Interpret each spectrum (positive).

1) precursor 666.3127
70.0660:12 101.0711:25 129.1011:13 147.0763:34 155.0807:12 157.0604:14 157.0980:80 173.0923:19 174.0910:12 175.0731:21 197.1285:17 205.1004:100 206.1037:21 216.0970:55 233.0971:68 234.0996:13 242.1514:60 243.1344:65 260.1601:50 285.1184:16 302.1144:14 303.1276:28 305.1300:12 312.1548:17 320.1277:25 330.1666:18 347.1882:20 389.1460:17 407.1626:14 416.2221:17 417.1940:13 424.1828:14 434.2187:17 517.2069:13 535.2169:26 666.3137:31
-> Likely formula C26H47N7O11S ([M+H]+, ion C26H48N7O11S+). Class: Carboxylic acids and derivatives. Confidence 0.95. RT 2.9 min.

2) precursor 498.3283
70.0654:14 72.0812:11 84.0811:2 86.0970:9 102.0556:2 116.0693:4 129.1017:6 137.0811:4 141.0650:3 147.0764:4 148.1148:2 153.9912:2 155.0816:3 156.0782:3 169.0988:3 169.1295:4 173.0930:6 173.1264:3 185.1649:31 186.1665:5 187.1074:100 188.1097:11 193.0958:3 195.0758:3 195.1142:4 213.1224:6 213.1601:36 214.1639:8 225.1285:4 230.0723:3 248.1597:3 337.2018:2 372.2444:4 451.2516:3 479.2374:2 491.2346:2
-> Likely formula C24H43N5O6 ([M+H]+, ion C24H44N5O6+). Class: Polypeptides. Confidence 0.91. RT 3.2 min.

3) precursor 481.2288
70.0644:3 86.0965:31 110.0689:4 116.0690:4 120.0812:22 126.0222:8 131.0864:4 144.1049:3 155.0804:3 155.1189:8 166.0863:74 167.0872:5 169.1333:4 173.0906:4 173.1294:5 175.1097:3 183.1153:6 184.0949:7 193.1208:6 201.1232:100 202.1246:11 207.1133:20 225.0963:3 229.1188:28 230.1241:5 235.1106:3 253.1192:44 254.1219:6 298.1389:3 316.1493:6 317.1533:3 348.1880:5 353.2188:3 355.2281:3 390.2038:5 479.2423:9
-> Likely formula C22H32N4O8 ([M+H]+, ion C22H33N4O8+). Class: Polypeptides. Confidence 0.98. RT 3.5 min.
Chance of each structure for C22H32N4O8 [M+H]+: CC(C)CC(NC(=O)C(N)CC(=O)O)C(=O)NC(CO)C(=O)NC(Cc1ccccc1)C(=O)O (in silico), p=0.08; CCC(C)C(NC(=O)C(N)CC(=O)O)C(=O)NC(CO)C(=O)NC(Cc1ccccc1)C(=O)O (in silico), p=0.06; none of these, p=0.86

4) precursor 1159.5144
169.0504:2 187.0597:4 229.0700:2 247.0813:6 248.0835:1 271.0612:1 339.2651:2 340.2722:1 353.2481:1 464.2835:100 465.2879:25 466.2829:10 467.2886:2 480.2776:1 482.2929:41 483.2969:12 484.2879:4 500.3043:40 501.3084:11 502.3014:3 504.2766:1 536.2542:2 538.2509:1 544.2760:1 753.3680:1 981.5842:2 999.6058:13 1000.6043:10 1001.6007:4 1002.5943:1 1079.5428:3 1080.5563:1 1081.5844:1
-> Formula only (level 4): ion ; adduct uncertain. RT 4.5 min.

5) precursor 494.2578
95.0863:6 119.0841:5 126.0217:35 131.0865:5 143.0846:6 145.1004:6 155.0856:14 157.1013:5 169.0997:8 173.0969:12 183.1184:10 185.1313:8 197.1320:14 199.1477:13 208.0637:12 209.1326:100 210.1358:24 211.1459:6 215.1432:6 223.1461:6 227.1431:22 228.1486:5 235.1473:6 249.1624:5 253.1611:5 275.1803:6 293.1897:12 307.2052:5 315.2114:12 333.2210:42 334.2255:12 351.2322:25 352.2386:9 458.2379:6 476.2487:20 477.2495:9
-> Ion formula C26H40NO6S+; adduct and structure open. Class: Steroids and steroid derivatives. Confidence 0.97. RT 4.6 min.
Chance of each structure: CC(CCC(=O)NCCS(=O)(=O)O)C1CCC2C3C(O)CC4=CC(=O)CCC4(C)C3CC(O)C12C as [M+H-H2O]+ (in silico), p=0.12; CC(CCC(=O)NCCS(=O)(=O)O)C1CCC2C3C=CC4=CC(=O)CCC4(C)C3CC(O)C12C as [M+H]+ (in silico), p=0.09; none of these, p=0.79

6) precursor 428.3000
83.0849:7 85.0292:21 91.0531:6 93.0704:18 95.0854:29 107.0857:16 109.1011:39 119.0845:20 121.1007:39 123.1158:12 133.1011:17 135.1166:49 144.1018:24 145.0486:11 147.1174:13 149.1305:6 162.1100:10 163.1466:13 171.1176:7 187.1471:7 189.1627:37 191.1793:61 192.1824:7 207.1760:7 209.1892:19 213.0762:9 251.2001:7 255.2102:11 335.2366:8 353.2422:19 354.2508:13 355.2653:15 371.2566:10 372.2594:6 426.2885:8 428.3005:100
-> Ion formula C23H42NO6+; adduct and structure open. Confidence 0.99. RT 4.7 min.

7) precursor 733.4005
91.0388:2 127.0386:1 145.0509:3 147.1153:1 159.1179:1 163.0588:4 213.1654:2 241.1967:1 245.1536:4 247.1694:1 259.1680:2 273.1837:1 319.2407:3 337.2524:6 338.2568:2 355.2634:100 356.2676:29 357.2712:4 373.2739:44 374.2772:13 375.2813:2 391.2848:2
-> Ion formula C36H61O15+; adduct and structure open. Class: Steroids and steroid derivatives. Confidence 0.99. RT 4.8 min.

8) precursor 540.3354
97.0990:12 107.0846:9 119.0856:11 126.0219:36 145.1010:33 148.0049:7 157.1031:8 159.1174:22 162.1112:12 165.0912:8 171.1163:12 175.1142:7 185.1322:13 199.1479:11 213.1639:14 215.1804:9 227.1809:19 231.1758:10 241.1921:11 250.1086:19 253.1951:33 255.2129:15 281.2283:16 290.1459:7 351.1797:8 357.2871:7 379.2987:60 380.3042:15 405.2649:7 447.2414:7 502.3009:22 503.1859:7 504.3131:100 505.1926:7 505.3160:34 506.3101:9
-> Ion formula C29H50NO6S+; adduct and structure open. Class: Steroids and steroid derivatives. Confidence 0.99. RT 5.3 min.
Chance of each structure for C29H51NO7S [M+H-H2O]+: CC(CCCC(C)C1CCC2C3C(O)CC4CC(O)CCC4(C)C3CC(O)C12C)C(=O)NCCS(=O)(=O)O, p=0.26; none of these, p=0.74

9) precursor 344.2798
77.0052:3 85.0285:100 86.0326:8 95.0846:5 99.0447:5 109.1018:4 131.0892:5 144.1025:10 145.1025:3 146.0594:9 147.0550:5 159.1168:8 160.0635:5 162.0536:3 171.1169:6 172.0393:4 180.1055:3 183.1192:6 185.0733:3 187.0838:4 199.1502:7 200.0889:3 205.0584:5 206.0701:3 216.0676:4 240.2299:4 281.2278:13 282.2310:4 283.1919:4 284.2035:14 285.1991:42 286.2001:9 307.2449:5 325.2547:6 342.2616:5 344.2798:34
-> Ion formula C19H38NO4+; adduct and structure open. Class: Fatty Acyls. Confidence 1.00. RT 5.5 min.

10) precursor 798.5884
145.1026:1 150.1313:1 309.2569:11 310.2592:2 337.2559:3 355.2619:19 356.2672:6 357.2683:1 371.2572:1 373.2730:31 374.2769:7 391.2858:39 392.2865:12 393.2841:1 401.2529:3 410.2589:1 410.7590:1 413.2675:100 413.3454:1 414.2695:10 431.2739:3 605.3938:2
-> Ion formula C48H80NO8+; adduct and structure open. Another ion of the same compound would help confirm this. Confidence 0.94. RT 5.8 min.

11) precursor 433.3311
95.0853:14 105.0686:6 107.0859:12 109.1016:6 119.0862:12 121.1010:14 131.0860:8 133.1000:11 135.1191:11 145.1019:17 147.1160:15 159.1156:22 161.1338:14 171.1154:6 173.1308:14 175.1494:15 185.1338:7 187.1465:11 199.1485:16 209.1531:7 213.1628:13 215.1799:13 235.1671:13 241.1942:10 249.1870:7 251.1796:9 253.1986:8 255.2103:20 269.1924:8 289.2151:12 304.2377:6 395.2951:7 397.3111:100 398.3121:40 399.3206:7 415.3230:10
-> [M+H-H2O]+, C27H46O5, CC(CCCC(C)C1CCC2C3C(O)CC4CC(O)CCC4(C)C3CC(O)C12C)C(=O)O, trihydroxycholestanoic acid [level 2]. Belongs to Steroids and steroid derivatives. RT 5.8 min.

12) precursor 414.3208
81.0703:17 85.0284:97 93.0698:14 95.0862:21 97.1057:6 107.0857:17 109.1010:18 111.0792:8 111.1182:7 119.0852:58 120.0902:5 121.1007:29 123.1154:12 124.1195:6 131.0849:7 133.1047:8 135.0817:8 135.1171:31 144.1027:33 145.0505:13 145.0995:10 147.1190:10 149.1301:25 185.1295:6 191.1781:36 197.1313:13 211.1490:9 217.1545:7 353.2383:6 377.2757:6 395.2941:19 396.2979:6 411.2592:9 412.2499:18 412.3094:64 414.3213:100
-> Fragments are those of a acylcarnitine. Mass fits CAR 16:1;O, C23H43NO5, as [M+H]+. RT 5.9 min.

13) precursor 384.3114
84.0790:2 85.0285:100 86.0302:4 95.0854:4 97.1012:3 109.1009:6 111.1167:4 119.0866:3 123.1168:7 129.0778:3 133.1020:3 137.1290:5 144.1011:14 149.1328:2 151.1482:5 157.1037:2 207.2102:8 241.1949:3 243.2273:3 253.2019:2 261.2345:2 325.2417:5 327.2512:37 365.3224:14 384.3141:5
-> Lipid CAR 15:1 (C22H42NO4, [M]+); chains and positions are not fixed. Confidence 0.93. RT 6.3 min.

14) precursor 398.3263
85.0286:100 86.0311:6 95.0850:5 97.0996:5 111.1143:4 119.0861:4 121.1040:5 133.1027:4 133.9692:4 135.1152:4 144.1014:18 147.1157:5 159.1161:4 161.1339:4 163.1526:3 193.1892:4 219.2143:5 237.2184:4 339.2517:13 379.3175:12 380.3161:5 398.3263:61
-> CAR 16:1, C23H43NO4, [M+H]+; acylcarnitine by its class-specific fragments. RT 6.5 min.

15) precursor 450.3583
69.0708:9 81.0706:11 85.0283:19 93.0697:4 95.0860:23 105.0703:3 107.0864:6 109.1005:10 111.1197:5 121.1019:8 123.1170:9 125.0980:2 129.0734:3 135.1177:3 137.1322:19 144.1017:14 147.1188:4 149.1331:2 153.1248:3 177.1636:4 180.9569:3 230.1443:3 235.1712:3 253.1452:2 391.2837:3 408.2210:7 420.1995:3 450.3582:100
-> Fragments are those of a acylcarnitine. Mass fits CAR 20:3, C27H47NO4, as [M+H]+. Double-bond position and branching are not determined. RT 6.7 min.

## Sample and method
Organism or sample type: Acinonyx jubatus
Acquired on: maXis
Study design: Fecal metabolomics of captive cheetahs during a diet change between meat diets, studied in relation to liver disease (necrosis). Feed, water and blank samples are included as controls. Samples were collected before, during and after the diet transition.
Run details: health: healthy; material: feces; method: C18 positive ESI maXis; treatment: original diet (Special Beef)
Title: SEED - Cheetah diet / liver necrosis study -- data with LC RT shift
